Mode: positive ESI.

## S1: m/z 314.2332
strong (>30%): 85.028 [C4H5O2+] 314.233 [C17H32NO4+ precursor]
medium (5-30%): 60.081 [C3H10N+] 117.055 [C5H9O3+] 135.117 [C10H15+] 255.084 255.159 [C14H23O4+]
weak (<5%): 81.070 86.032 95.085 109.101 133.101 144.102 153.127 215.128 227.118 255.112 269.129 287.139 297.124
ID: acylcarnitine; CAR 10:1; C17H31NO4; [M+H]+. Elutes at 4.7 min.

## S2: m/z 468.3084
strong (>30%): 104.107 [C5H14NO+] 184.073 [C5H15NO4P+] 468.309 [C22H47NO7P+ precursor]
medium (5-30%): 86.096 [C5H12N+] 450.298 [C22H45NO6P+]
weak (<5%): 60.081 105.110 125.000 [C2H6O4P+] 185.077 285.242 451.301
ID: LPC 14:0, C22H46NO7P, [M+H]+; lysophosphatidylcholine by its class-specific fragments. Elutes at 6.0 min.

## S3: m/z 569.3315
strong (>30%): 357.279 [C24H37O2+]
medium (5-30%): 135.117 [C10H15+] 141.018 [C6H5O4+] 149.133 [C11H17+] 161.133 [C12H17+] 175.148 [C13H19+] 189.164 [C14H21+] 201.164 [C15H21+] 215.180 [C16H23+] 247.170 [C16H23O2+] 275.201 [C18H27O2+] 339.268 [C24H35O+] 358.282
weak (<5%): 81.070 83.086 95.086 101.060 107.086 [C8H11+] 109.101 [C8H13+] 121.101 [C9H13+] 133.101 [C10H13+] 147.117 [C11H15+] 163.148 [C12H19+] 181.122 [C11H17O2+] 184.074 193.123 [C12H17O2+] 195.138 [C12H19O2+] 203.180 [C15H23+] 207.138 [C13H19O2+] 221.154 [C14H21O2+] 229.195 [C17H25+] 243.211 [C18H27+] 257.227 [C19H29+] 261.185 [C17H25O2+] 321.258 355.263 [C24H35O2+]
ID: Putatively 23-carboxy-7-hydroxy-24-norcholan-3-yl b-D-glucopyranosiduronic acid (C30H48O10, [M+H]+): CC(CCC(=O)O)C1CCC2C3C(O)CC4CC(OC5OC(C(=O)O)C(O)C(O)C5O)CCC4(C)C3CCC12C Could also be CC(CCC(=O)O)C1CCC2C3CCC4CC(OC5OC(C(=O)O)C(O)C(O)C5O)CCC4(C)C3CC(O)C12C. (Lipids and lipid-like molecules > Steroids and steroid derivatives). Elutes at 5.5 min.

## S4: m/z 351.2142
strong (>30%): 351.214 [C18H32NaO5+ precursor]
medium (5-30%): 159.065 [C7H11O4+] 265.141 [C13H22NaO4+] 333.204 [C18H30NaO4+]
weak (<5%): 57.034 [C3H5O+] 57.070 [C4H9+] 59.049 [C3H7O+] 89.060 101.060 [C5H9O2+] 101.096 [C6H13O+] 117.055 [C5H9O3+] 159.138 [C9H19O2+] 193.084 [C9H14NaO3+] 223.094 [C10H16NaO4+] 236.238 251.126 [C12H20NaO4+] 266.145 275.113 291.193 [C16H28NaO3+] 307.189 [C16H28NaO4+] 311.107 334.208
ID: Ion C18H32NaO5+, likely [M+Na]+ of C18H32O5; structure open. Estimated probability 0.97. Elutes at 5.4 min.

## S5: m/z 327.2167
strong (>30%): 109.065 [C7H9O+] 123.080 [C8H11O+] 291.196 [C18H27O3+]
medium (5-30%): 57.034 67.054 [C5H7+] 69.070 [C5H9+] 71.049 [C4H7O+] 81.070 [C6H9+] 93.070 [C7H9+] 95.049 [C6H7O+] 95.086 [C7H11+] 97.065 [C6H9O+] 97.101 [C7H13+] 99.081 [C6H11O+] 107.086 [C8H11+] 113.060 [C6H9O2+] 119.086 [C9H11+] 121.065 [C8H9O+] 121.101 [C9H13+] 125.096 [C8H13O+] 127.075 [C7H11O2+] 131.086 [C10H11+] 133.101 [C10H13+] 135.117 [C10H15+] 145.101 [C11H13+] 149.096 [C10H13O+] 159.117 [C12H15+] 217.159 219.138 221.154 223.133 237.147 273.185 [C18H25O2+] 292.199 309.206 [C18H29O4+] 327.217 [C18H31O5+ precursor]
ID: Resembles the [M+H-H2O]+ spectrum of FA 18:2;O3 (m/z 311.2217); the precursor differs by +O. Ion formula C18H31O5+. Treat the relationship as a lead only. Elutes at 5.4 min.

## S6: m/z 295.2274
strong (>30%): 111.080 [C7H11O+] 295.227 [C18H31O3+ precursor]
medium (5-30%): 55.018 [C3H3O+] 55.055 [C4H7+] 67.054 [C5H7+] 69.070 [C5H9+] 79.054 [C6H7+] 81.070 [C6H9+] 83.086 [C6H11+] 93.070 [C7H9+] 95.086 [C7H11+] 97.101 [C7H13+] 107.086 [C8H11+] 109.101 [C8H13+] 113.096 [C7H13O+] 119.086 [C9H11+] 121.101 [C9H13+] 133.101 [C10H13+] 135.117 [C10H15+] 147.117 [C11H15+] 149.133 [C11H17+] 175.148 [C13H19+] 259.206 [C18H27O+] 277.216 [C18H29O2+] 278.220
weak (<5%): 83.049 [C5H7O+] 85.065 [C5H9O+] 85.101 [C6H13+] 97.065 [C6H9O+] 105.070 [C8H9+] 112.084 123.080 [C8H11O+] 131.086 [C10H11+] 137.096 [C9H13O+] 161.133 [C12H17+] 193.159 [C13H21O+]
ID: Ion formula C18H31O3+; adduct and structure open. Estimated probability 1.00. Elutes at 5.2 min.

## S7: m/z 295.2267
strong (>30%): 277.216 [C18H29O2+] 295.227 [C18H31O3+ precursor]
medium (5-30%): 67.054 [C5H7+] 69.070 [C5H9+] 71.086 [C5H11+] 79.054 [C6H7+] 81.070 [C6H9+] 83.086 [C6H11+] 93.070 [C7H9+] 95.049 [C6H7O+] 95.086 [C7H11+] 97.101 [C7H13+] 99.081 [C6H11O+] 107.086 [C8H11+] 109.101 [C8H13+] 113.096 [C7H13O+] 121.101 [C9H13+] 133.101 [C10H13+] 135.117 [C10H15+] 137.096 [C9H13O+] 151.112 [C10H15O+] 165.127 [C11H17O+] 179.143 [C12H19O+] 278.220
weak (<5%): 55.055 [C4H7+] 85.101 [C6H13+] 105.070 [C8H9+] 119.085 [C9H11+] 123.117 [C9H15+] 125.096 [C8H13O+] 139.112 [C9H15O+] 147.117 [C11H15+] 149.133 [C11H17+] 161.133 [C12H17+] 221.154 [C14H21O2+] 259.206 [C18H27O+]
ID: Ion formula C18H31O3+; adduct and structure open. Estimated probability 1.00. Elutes at 5.7 min.

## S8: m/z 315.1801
strong (>30%): 135.117 [C10H15+] 153.127 [C10H17O+] 217.143 [C11H21O4+] 315.180 [C16H27O6+ precursor]
medium (5-30%): 57.034 [C3H5O+] 67.054 [C5H7+] 69.070 [C5H9+] 71.049 [C4H7O+] 79.054 [C6H7+] 81.070 [C6H9+] 83.085 [C6H11+] 93.070 [C7H9+] 95.085 [C7H11+] 97.065 [C6H9O+] 107.086 [C8H11+] 109.101 [C8H13+] 111.080 [C7H11O+] 111.117 [C8H15+] 121.101 [C9H13+] 136.120 145.101 [C11H13+] 154.131 163.112 [C11H15O+] 181.122 [C11H17O2+] 199.133 [C11H19O3+] 218.147 255.159 [C14H23O4+]
weak (<5%): 55.054 57.070 [C4H9+] 83.049 [C5H7O+] 85.065 [C5H9O+] 101.060 115.075 [C6H11O2+] 171.138 255.085 256.163
ID: Ion formula C16H27O6+; adduct and structure open. Estimated probability 0.97. Elutes at 5.8 min.

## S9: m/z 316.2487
strong (>30%): 85.028 [C4H5O2+] 316.248 [C17H34NO4+ precursor]
medium (5-30%): 60.081 [C3H10N+] 155.143 [C10H19O+] 255.084 257.175 [C14H25O4+]
weak (<5%): 86.032 95.086 [C7H11+] 117.055 144.102 [C7H14NO2+]
ID: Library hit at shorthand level: CAR 10:0 | C17H33NO4 | [M+H]+. Compound class: acylcarnitine. Elutes at 5.0 min.

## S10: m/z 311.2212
strong (>30%): 123.080 [C8H11O+] 127.075 [C7H11O2+] 275.201 [C18H27O2+] 293.211 [C18H29O3+] 311.222 [C18H31O4+ precursor]
medium (5-30%): 67.054 [C5H7+] 71.049 [C4H7O+] 81.070 [C6H9+] 83.085 [C6H11+] 85.028 [C4H5O2+] 93.070 [C7H9+] 95.049 [C6H7O+] 95.086 [C7H11+] 107.086 [C8H11+] 109.065 [C7H9O+] 109.101 [C8H13+] 111.044 [C6H7O2+] 117.055 [C5H9O3+] 119.086 [C9H11+] 121.101 [C9H13+] 125.096 [C8H13O+] 131.086 [C10H11+] 133.101 [C10H13+] 135.117 [C10H15+] 145.101 [C11H13+] 147.117 [C11H15+] 149.096 [C10H13O+] 163.112 [C11H15O+] 187.148 205.159 [C14H21O+] 223.133 [C13H19O3+] 237.148 [C14H21O3+] 251.163 257.190 [C18H25O+] 276.204 294.214
ID: Ion formula C18H31O4+; adduct and structure open. Estimated probability 1.00. Elutes at 5.2 min.

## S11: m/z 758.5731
strong (>30%): 184.073 [C5H15NO4P+]
medium (5-30%): 70.065 [C4H8N+] 72.081 [C4H10N+] 84.044 [C4H6NO+] 84.081 [C5H10N+] 86.096 [C5H12N+] 110.071 120.081 [C8H10N+] 129.102
weak (<5%): 56.050 60.045 60.081 74.060 102.055 125.000 130.065 136.076 [C8H10NO+] 159.092 185.077 758.569 [C42H81NO8P+ precursor]
ID: PC 34:2, C42H80NO8P, [M+H]+; phosphatidylcholine by its class-specific fragments. Only the total of carbons and double bonds is known. Elutes at 5.4 min.

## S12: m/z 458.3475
strong (>30%): 85.028 [C4H5O2+] 458.348 [C25H48NO6+ precursor]
medium (5-30%): 59.049 [C3H7O+] 60.081 [C3H10N+] 95.086 [C7H11+] 315.253 [C18H35O4+]
weak (<5%): 57.070 [C4H9+] 60.053 67.054 69.070 71.086 81.070 [C6H9+] 83.086 85.101 86.032 89.060 97.101 103.076 109.101 [C8H13+] 115.112 121.101 123.117 133.086 135.117 [C10H15+] 139.112 144.102 [C7H14NO2+] 149.133 159.138 233.227 [C17H29+] 251.237 [C17H31O+] 261.222 279.232 [C18H31O2+] 297.242 316.257 353.268 381.263 [C22H37O5+]
ID: Level 3: CAR 18:1;O2 | C25H47NO6 | [M+H]+. Elutes at 5.7 min.

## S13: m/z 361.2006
strong (>30%): 163.112 [C11H15O+] 361.201 [C21H29O5+ precursor]
medium (5-30%): 121.065 [C8H9O+] 343.190 [C21H27O4+]
weak (<5%): 81.070 [C6H9+] 93.070 [C7H9+] 97.065 [C6H9O+] 105.070 [C8H9+] 107.086 [C8H11+] 119.085 [C9H11+] 121.101 [C9H13+] 123.080 [C8H11O+] 135.081 [C9H11O+] 135.117 [C10H15+] 139.075 [C8H11O2+] 145.101 [C11H13+] 147.080 [C10H11O+] 161.096 [C11H13O+] 164.115 173.096 [C12H13O+] 239.143 [C17H19O+] 241.158 [C17H21O+] 263.163 265.159 [C19H21O+] 267.174 [C19H23O+] 283.170 [C19H23O2+] 284.175 285.185 [C19H25O2+] 295.170 [C20H23O2+] 297.185 [C20H25O2+] 299.164 [C19H23O3+] 301.180 [C19H25O3+ (piece *C1(O)CCC2C3CCC4=CC(=O)CCC4(C)C3C(=O)CC21C)] 307.168 [C21H23O2+] 313.180 [C20H25O3+] 325.179 [C21H25O3+] 344.194
ID: Cortisone, C21H28O5, [M+H]+, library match (level 2). SMILES CC12CCC(=O)C=C1CCC1C2C(=O)CC2(C)C1CCC2(O)C(=O)CO. Belongs to Lipids and lipid-like molecules / Steroids and steroid derivatives. Elutes at 4.5 min.

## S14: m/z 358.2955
strong (>30%): 85.028 [C4H5O2+] 358.295 [C20H40NO4+ precursor]
medium (5-30%): 60.081 [C3H10N+] 95.086 [C7H11+] 197.190 [C13H25O+] 297.094 299.222 [C17H31O4+]
weak (<5%): 57.070 71.086 81.070 [C6H9+] 83.086 84.081 86.032 93.070 109.101 [C8H13+] 121.101 135.117 144.102 159.065 [C7H11O4+] 279.229 298.098
ID: Lipid: CAR 13:0 (C20H39NO4, [M+H]+). Elutes at 5.8 min.

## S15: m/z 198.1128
strong (>30%): 198.113 [C10H16NO3+ precursor]
medium (5-30%): 74.096 [C4H12N+] 81.070 [C6H9+] 91.054 [C7H7+] 95.086 [C7H11+] 115.964 125.003 125.023 [C6H5O3+] 125.060 [C7H9O2+] 137.096 [C9H13O+] 139.039 [C7H7O3+] 139.075 [C8H11O2+] 142.050 [C6H8NO3+] 153.091 [C9H13O2+] 154.159 158.003 180.102 [C10H14NO2+] 181.086 [C10H13O3+]
weak (<5%): 56.050 [C3H6N+] 57.070 [C4H9+] 69.070 [C5H9+] 83.086 [C6H11+] 93.070 [C7H9+] 100.076 [C5H10NO+] 107.086 [C8H11+] 111.044 [C6H7O2+] 111.080 [C7H11O+] 115.039 [C5H7O3+] 121.101 [C9H13+] 135.081 [C9H11O+] 137.060 [C8H9O2+] 151.112 156.102 [C8H14NO2+] 163.148 171.101 [C9H15O3+] 176.014
ID: Ion formula C10H16NO3+; adduct and structure open. Estimated probability 0.96. Elutes at 4.9 min.

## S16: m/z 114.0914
strong (>30%): 114.091 [C6H12NO+ precursor]
medium (5-30%): 68.050 [C4H6N+] 69.034 [C4H5O+] 86.071
weak (<5%): 55.018 58.065 59.049 67.054 69.070 [C5H9+] 70.029 [C3H4NO+] 70.037 70.065 [C4H8N+] 71.049 71.086 72.044 [C3H6NO+] 72.081 [C4H10N+] 79.054 [C6H7+] 86.060 [C4H8NO+] 86.096 87.044 96.044 96.081 [C6H10N+] 97.065 [C6H9O+] 104.082
ID: Ion formula C6H12NO+; adduct and structure open. Estimated probability 1.00. Elutes at 5.7 min.

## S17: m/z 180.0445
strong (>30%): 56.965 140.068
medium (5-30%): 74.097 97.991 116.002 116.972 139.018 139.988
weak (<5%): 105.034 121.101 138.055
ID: No confident match or formula. Elutes at 5.7 min.

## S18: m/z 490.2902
strong (>30%): 104.107 [C5H14NO+] 431.217 [C19H37NaO7P+]
medium (5-30%): 86.096 [C5H12N+] 146.982 [C2H5NaO4P+] 285.242 [C17H33O3+] 432.220 490.290 [C22H46NNaO7P+ precursor]
weak (<5%): 105.110
ID: C22H46NO7P, seen as [M+Na]+: LPC 14:0. Elutes at 6.0 min.

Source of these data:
Organism: Baboon
Mass spectrometer: Q Exactive
Preparation in this study: Polar C18 column, positive polarity, Q Exactive Plus, data-dependent MS2.
Study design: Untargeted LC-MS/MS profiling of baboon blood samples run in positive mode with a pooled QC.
Material: blood
Method: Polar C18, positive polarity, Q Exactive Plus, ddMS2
Study: UTEP Baboon Blood Polar-C18 Positive-Polarity QExactivePlus ddMS2
